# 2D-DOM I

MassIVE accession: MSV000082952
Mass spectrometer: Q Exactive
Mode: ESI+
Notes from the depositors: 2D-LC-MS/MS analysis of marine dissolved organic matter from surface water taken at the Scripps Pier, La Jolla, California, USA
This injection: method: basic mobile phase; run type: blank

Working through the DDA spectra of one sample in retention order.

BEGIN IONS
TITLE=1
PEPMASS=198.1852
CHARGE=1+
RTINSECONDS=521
83.086 57 C6H11+
95.086 21 C7H11+
97.065 23 C6H9O+
97.102 51 C7H13+
100.076 21 C5H10NO+ (C7H14 lost)
107.086 23 C8H11+ (C4H13NO lost)
121.101 22 C9H13+ (C3H11NO lost)
163.148 77 C12H19+ (H2O + NH3 lost)
181.159 50 C12H21O+ (NH3 lost)
198.185 100 C12H24NO+ precursor
END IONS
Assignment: Level 3: related to the [M+H-H2O]+ ion of 3-hydroxylauric acid, CCCCCCCCCC(O)CC(=O)O, with +HN -O (-0.9840 Da). That gives C12H24NO+. Likely change: O replaced by NH (such as acid to amide).

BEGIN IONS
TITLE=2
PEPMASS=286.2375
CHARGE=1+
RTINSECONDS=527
81.071 17 C6H9+
95.086 36 C7H11+
97.102 19 C7H13+
109.102 18 C8H13+
177.164 47 C13H21+
195.175 40 C13H23O+ (C3H9NO2 lost)
210.185 22 C13H24NO+ (C3H8O2 lost)
212.201 33 C13H26NO+ (C3H6O2 lost)
230.212 100 C13H28NO2+ (C3H4O lost)
269.211 87 C16H29O3+ (NH3 lost)
END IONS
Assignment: Ion C16H32NO3+, likely [M+H]+ of C16H31NO3; structure open. Estimated probability 0.75.

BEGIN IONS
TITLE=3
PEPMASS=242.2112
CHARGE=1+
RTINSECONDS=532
81.070 16 C6H9+
83.086 9 C6H11+
93.070 9 C7H9+
95.086 28 C7H11+
109.101 16 C8H13+
133.101 7 C10H13+
175.148 13 C13H19+ (CH9NO2 lost)
210.185 26 C13H24NO+ (CH4O lost)
225.185 11 C14H25O2+ (NH3 lost)
242.211 100 C14H28NO2+ precursor
END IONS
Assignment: The ion is C14H28NO2+. Estimated probability 1.00.

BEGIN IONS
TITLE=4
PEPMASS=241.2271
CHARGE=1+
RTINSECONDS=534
81.070 6 C6H9+
83.086 9 C6H11+
95.086 5 C7H11+
99.044 11
109.102 3
167.106 13
210.185 100 C13H24NO+ (CH5N lost)
213.113 3
224.201 66 C14H26NO+ (NH3 lost)
241.227 89 C14H29N2O+ precursor
END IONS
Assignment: Ion C14H29N2O+, likely [M+H]+ of C14H28N2O; structure open. Estimated probability 0.89.

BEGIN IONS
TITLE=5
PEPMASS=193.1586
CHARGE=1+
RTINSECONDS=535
81.070 21 C6H9+
93.070 19 C7H9+
95.086 39 C7H11+ (C6H10O lost)
107.086 16 C8H11+ (C5H10O lost)
109.101 22 C8H13+ (C5H8O lost)
119.086 26 C9H11+ (C4H10O lost)
133.101 28 C10H13+ (C3H8O lost)
149.133 17 C11H17+ (C2H4O lost)
175.148 84 C13H19+ (H2O lost)
193.159 100 C13H21O+ precursor
END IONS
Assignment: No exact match. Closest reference: FA 14:1 ([M+H-H2O]+ 209.1900), shifted by -16.0313 (-CH4). Ion formula C13H21O+. The link is tentative.

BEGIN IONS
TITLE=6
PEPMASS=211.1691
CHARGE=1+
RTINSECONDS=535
81.070 47 C6H9+
83.086 38 C6H11+
93.070 23 C7H9+
95.086 100 C7H11+
97.102 28 C7H13+
109.102 58 C8H13+
119.086 32
133.101 34 C10H13+ (C3H10O2 lost)
175.148 78 C13H19+ (2 H2O lost)
193.159 34 C13H21O+ (H2O lost)
END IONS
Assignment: Level 3: related to the [M+H-H2O]+ ion of 3-hydroxylauric acid, CCCCCCCCCC(O)CC(=O)O, with +C (+12.0000 Da). That gives C13H23O2+. The formula is firmer than the structure.

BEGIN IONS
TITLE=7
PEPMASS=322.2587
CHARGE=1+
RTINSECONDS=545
75.045 6 C3H7O2+
97.065 12 C6H9O+
97.102 7 C7H13+
101.096 7 C6H13O+
115.076 78 C6H11O2+
115.112 72 C7H15O+
117.091 20 C6H13O2+
173.154 100 C10H21O2+
191.129 5 C9H19O4+
305.234 7 C16H33O5+ (NH3 lost)
END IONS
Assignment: Ion C16H36NO5+, likely [M+NH4]+ of C16H32O5; structure open. Estimated probability 0.87.

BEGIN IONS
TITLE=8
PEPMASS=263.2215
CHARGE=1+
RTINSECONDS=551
89.060 100
107.071 6 C4H11O3+
130.086 4
133.086 21
151.097 29 C6H15O4+
189.881 2
239.908 10
END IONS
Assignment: The ion is C14H31O4+. Class: Organooxygen compounds. Estimated probability 1.00.

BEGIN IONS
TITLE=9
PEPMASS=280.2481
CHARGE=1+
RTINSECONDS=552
89.060 100
107.071 7 C4H11O3+
113.133 3
130.086 3
133.086 34
151.097 67 C6H15O4+
157.159 3
201.185 4 C12H25O2+ (C2H9NO2 lost)
263.222 37 C14H31O4+ (NH3 lost)
END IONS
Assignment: Ion C14H34NO4+, likely [M+NH4]+ of C14H30O4; structure open. Class: Organooxygen compounds. Estimated probability 0.98.
Chance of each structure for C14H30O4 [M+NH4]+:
- 2-[2-(2-octoxyethoxy)ethoxy]ethanol, CCCCCCCCOCCOCCOCCO (43%)
- other (57%)

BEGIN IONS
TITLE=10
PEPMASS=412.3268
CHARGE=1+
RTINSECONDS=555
89.060 100 C4H9O2+
100.112 9
133.086 68 C6H13O3+
177.112 21 C8H17O4+
276.816 11
283.175 53 C12H27O7+
365.747 13
388.765 6
394.295 6
395.301 19 C20H43O7+ (NH3 lost)
END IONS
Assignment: Ion C20H46NO7+, likely [M+NH4]+ of C20H42O7; structure open. Estimated probability 0.97.
Chance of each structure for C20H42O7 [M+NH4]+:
- CCCCCCCCOCCOCCOCCOCCOCCOCCO (50%)
- other (50%)

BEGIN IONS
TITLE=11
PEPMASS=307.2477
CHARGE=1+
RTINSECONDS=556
89.060 100 C4H9O2+
107.071 14 C4H11O3+
111.044 7 C6H7O2+
129.055 9 C6H9O3+
133.086 36 C6H13O3+
143.043 7
151.097 8 C6H15O4+
177.112 10 C8H17O4+
195.123 22 C8H19O5+
246.933 6
END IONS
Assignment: The ion is C16H35O5+. Estimated probability 1.00.

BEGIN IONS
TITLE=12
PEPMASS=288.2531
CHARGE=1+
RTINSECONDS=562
88.076 53 C4H10NO+
95.086 3 C7H11+
106.087 100 C4H12NO2+
109.102 2 C8H13+
116.071 3
118.087 4
183.174 3
227.201 23 C14H27O2+ (C2H7NO lost)
270.243 7 C16H32NO2+ (H2O lost)
288.253 30 C16H34NO3+ precursor
END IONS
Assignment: Lauryl diethanolamide, C16H33NO3, [M+H]+, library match (level 2). SMILES CCCCCCCCCCCC(=O)N(CCO)CCO Branching and double-bond position are not determined by this spectrum. Belongs to Lipids and lipid-like molecules > Fatty Acyls.

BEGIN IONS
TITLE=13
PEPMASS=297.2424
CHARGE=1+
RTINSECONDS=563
93.071 26 C7H9+
95.050 34 C6H7O+
95.086 41 C7H11+
107.086 44 C8H11+
109.102 32 C8H13+
121.102 29 C9H13+
135.117 100 C10H15+
191.180 34 C14H23+
209.190 32 C14H25O+ (C4H8O2 lost)
279.230 40
END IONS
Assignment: The ion is C18H33O3+. Estimated probability 1.00.

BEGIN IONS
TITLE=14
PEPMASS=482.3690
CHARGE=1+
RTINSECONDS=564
81.070 18 C6H9+
97.065 8 C6H9O+
99.081 31 C6H11O+
100.113 11
115.076 33 C6H11O2+
117.091 20 C6H13O2+
157.122 100 C9H17O2+
175.133 10 C9H19O3+
215.165 10 C12H23O3+
465.340 8
END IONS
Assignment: Ion C24H52NO8+, likely [M+NH4]+ of C24H48O8; structure open. Estimated probability 0.97.
Chance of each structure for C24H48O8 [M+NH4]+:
- C=CCOCC(C)OCC(C)OCC(C)OCC(C)OCC(C)OCC(C)OCC(C)O (in silico) (16%)
- 1,5,9,13,17,21,25,29-octaoxacyclodotriacontane, C1COCCCOCCCOCCCOCCCOCCCOCCCOCCCOC1 (5%)
- CCC(C)(C)C(=O)OCCCOCCCOCCCOCCCOCCCOCCCO (5%)
- other (74%)

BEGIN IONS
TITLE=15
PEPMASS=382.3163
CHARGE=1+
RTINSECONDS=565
89.061 8 C4H9O2+
95.086 10 C7H11+
115.112 57 C7H15O+
117.091 35 C6H13O2+
145.043 11
173.154 100 C10H21O2+
210.185 15
211.189 17
350.287 8
365.290 33 C19H41O6+ (NH3 lost)
END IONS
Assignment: Ion C19H44NO6+, likely [M+NH4]+ of C19H40O6; structure open. Class: Organooxygen compounds. Estimated probability 0.94.
Chance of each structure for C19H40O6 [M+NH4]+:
- 5,8,11,14-tetramethyl-4,7,10,13,16-pentaoxaicosan-2-ol, CCCCOCC(C)OCC(C)OCC(C)OCC(C)OCC(C)O (47%)
- CCCCOC(C)COC(C)COC(C)COC(C)COC(C)CO (11%)
- CC(C)COC(C)COC(C)COC(C)COC(C)COC(C)CO (9%)
- other (33%)

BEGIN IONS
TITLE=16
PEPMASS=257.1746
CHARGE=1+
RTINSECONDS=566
81.071 9 C6H9+
91.055 26 C7H7+
99.044 12 C5H7O2+
105.070 11 C8H9+
107.086 8 C8H11+
133.101 53 C10H13+
151.112 12 C10H15O+
161.096 8 C11H13O+ (C3H12O3 lost)
179.107 13 C11H15O2+ (C3H10O2 lost)
211.133 100 C12H19O3+ (C2H6O lost)
END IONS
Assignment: The ion is C14H25O4+. Estimated probability 1.00.

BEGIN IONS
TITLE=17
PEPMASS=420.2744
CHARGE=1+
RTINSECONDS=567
89.060 49
95.086 32 C7H11+
107.086 27 C8H11+
121.101 24 C9H13+
133.086 26
135.081 69 C9H11O+
135.117 82 C10H15+
191.180 32 C14H23+
193.122 87 C12H17O2+
195.123 100 C8H19O5+
END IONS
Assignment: The ion is C24H38NO5+. Class: Benzene and substituted derivatives. Estimated probability 1.00.

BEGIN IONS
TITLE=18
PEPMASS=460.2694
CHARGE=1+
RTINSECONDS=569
83.086 9 C6H11+
95.086 5 C7H11+
100.113 64 C6H14N+
107.086 6 C8H11+
115.076 3
119.086 100 C9H11+
135.081 20 C9H11O+
281.139 4 C15H21O5+
405.061 3
415.212 6 C24H31O6+ (C2H7N lost)
END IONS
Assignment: The ion is best explained as C26H38NO6+.

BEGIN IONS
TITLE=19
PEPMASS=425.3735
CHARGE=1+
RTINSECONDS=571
81.071 4
95.016 5
95.086 7 C7H11+
196.170 13 C12H22NO+
210.185 100 C13H24NO+
213.196 5 C12H25N2O+
227.212 22 C13H27N2O+
407.271 4
408.347 15 C25H46NO3+ (NH3 lost)
425.374 12 C25H49N2O3+ precursor
END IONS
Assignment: Tentative composition C25H49N2O3+. Estimated probability 0.83.

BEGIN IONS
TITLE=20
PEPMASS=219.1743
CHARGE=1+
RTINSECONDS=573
126.165 1
133.101 1 C10H13+ (C5H10O lost)
151.086 5
174.102 2
176.117 1
177.113 2
195.088 2
202.097 4
203.143 15 C14H19O+ (CH4 lost)
219.174 100 C15H23O+ precursor
END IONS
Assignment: The ion is C15H23O+. Estimated probability 0.90.
Chance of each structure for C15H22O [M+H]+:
- 2,3-ditert-butyl-5H-cyclopenta[b]furan, CC(C)(C)c1oc2c(c1C(C)(C)C)=CCC=2 (5%)
- 2-[1-methyl-2,4-bis(prop-1-en-2-yl)cyclohexyl]ethenone, C=C(C)C1CCC(C)(C=C=O)C(C(=C)C)C1 (5%)
- C=C(C)C1CCC2(C)C3C=CC(C)(O)C2C13 (in silico) (3%)
- other (87%)

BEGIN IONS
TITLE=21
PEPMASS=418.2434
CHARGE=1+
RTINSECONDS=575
83.050 3
101.060 8 C5H9O2+
111.044 19 C6H7O2+
129.055 17 C6H9O3+
147.065 8 C6H11O4+
183.102 7 C10H15O3+
201.112 59 C10H17O4+
255.159 5 C14H23O4+
273.169 7 C14H25O5+
401.217 100 C20H33O8+ (NH3 lost)
END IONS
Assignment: The ion is C20H36NO8+. Class: Carboxylic acids and derivatives. Estimated probability 1.00.

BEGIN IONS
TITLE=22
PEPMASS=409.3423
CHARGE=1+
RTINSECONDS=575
81.071 43 C6H9+
95.086 33 C7H11+
210.186 46 C13H24NO+
258.178 48
356.295 64 C24H38NO+ (2 H2O + NH3 lost)
357.279 96
374.306 100 C24H40NO2+ (H2O + NH3 lost)
375.291 32
392.317 30 C24H42NO3+ (NH3 lost)
409.343 45 C24H45N2O3+ precursor
END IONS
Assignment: Tentative composition C24H45N2O3+. Estimated probability 0.81.

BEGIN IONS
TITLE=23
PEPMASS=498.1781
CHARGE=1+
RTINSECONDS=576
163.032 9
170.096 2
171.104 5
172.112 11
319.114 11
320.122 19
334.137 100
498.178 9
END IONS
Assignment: Not annotated.

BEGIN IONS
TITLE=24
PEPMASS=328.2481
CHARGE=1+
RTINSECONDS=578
86.097 100 C5H12N+
95.017 2
109.102 6 C8H13+
121.102 4 C9H13+
160.133 67 C8H18NO2+
177.164 3
222.185 29 C14H24NO+
254.211 4
282.207 6 C16H28NO3+ (C2H6O lost)
328.248 7 C18H34NO4+ precursor
END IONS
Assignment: The ion is C18H34NO4+. Estimated probability 0.93.

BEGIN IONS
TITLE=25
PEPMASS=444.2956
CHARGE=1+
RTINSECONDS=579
83.050 7 C5H7O+
111.044 34 C6H7O2+
115.076 10 C6H11O2+
129.055 27 C6H9O3+
143.070 13 C7H11O3+
161.081 11 C7H13O4+
185.081 16 C9H13O4+
210.185 11 C13H24NO+
217.107 100 C10H17O5+
427.269 7 C23H39O7+ (NH3 lost)
END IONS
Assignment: The ion is C23H42NO7+. Estimated probability 0.97.

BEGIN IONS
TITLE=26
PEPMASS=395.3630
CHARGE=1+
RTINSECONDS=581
95.016 6
145.043 6
197.201 42 C12H25N2+
198.185 4 C12H24NO+
210.185 20 C13H24NO+
227.212 4 C13H27N2O+
363.301 7
377.298 7
377.352 37
395.362 100 C24H47N2O2+ precursor
END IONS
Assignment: The ion is C24H47N2O2+. Estimated probability 0.91.

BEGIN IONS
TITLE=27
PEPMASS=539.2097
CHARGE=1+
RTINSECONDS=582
107.929 5
195.063 20 C8H12NaO4+
281.100 50 C12H18NaO6+
282.278 9
283.283 5
336.189 5
367.136 24
375.173 8
453.173 11 C20H30NaO10+ (C4H6O2 lost)
539.210 100 C24H36NaO12+ precursor
END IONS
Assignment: The ion is C24H36NaO12+. Estimated probability 1.00.

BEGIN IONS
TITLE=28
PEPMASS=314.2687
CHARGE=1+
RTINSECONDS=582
81.070 15 C6H9+
86.097 15
95.050 33 C6H7O+
95.086 23 C7H11+
109.101 16 C8H13+
155.107 19 C9H15O2+
221.191 21 C15H25O+ (C3H11NO2 lost)
268.096 20
279.232 100 C18H31O2+ (H2O + NH3 lost)
286.108 15
END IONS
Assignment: Ion C18H36NO3+, likely [M+NH4]+ of C18H32O3; structure open. Estimated probability 0.93.
Chance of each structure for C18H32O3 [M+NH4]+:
- CCCCCCCCCCC(=O)CCC(=O)CCC(C)=O (in silico) (4%)
- octadecane-3,6,9-trione, CCCCCCCCCC(=O)CCC(=O)CCC(=O)CC (3%)
- 15,15-dimethylhexadecane-2,5,13-trione, CC(=O)CCC(=O)CCCCCCCC(=O)CC(C)(C)C (3%)
- other (90%)

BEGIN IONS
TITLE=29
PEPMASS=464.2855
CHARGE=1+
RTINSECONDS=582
83.086 32 C6H11+
111.081 22 C7H11O+
125.096 46 C8H13O+
189.112 38 C9H17O4+
203.128 34 C10H19O4+
213.112 26 C11H17O4+
227.128 28 C12H19O4+
245.138 62 C12H21O5+
259.154 53 C13H23O5+
429.248 100 C22H37O8+ (H2O + NH3 lost)
END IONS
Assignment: Ion C22H42NO9+, likely [M+NH4]+ of C22H38O9; structure open. Estimated probability 0.95.
Chance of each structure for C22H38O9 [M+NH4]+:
- COC(=O)CCCCCCCC(=O)OCC(O)COC(=O)CCCCCCCC(=O)O (in silico) (5%)
- COC(=O)CCCCCCCC(=O)OC(CO)COC(=O)CCCCCCCC(=O)O (in silico) (4%)
- COC(=O)CCCCCCCC(=O)OCC(CO)OC(=O)CCCCCCCC(=O)O (in silico) (4%)
- other (87%)

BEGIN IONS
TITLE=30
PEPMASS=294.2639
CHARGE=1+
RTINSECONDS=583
85.102 19 C6H13+
89.060 100
107.071 8 C4H11O3+
130.086 3
133.086 23
151.097 85 C6H15O4+
277.238 17 C15H33O4+ (NH3 lost)
END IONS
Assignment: Ion C15H36NO4+, likely [M+NH4]+ of C15H32O4; structure open. Class: Organooxygen compounds. Estimated probability 0.99.
Chance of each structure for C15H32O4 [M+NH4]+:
- 2-[2-(2-nonoxyethoxy)ethoxy]ethanol, CCCCCCCCCOCCOCCOCCO (45%)
- 2-[2-[2-(7-methyloctoxy)ethoxy]ethoxy]ethanol, CC(C)CCCCCCOCCOCCOCCO (4%)
- other (51%)
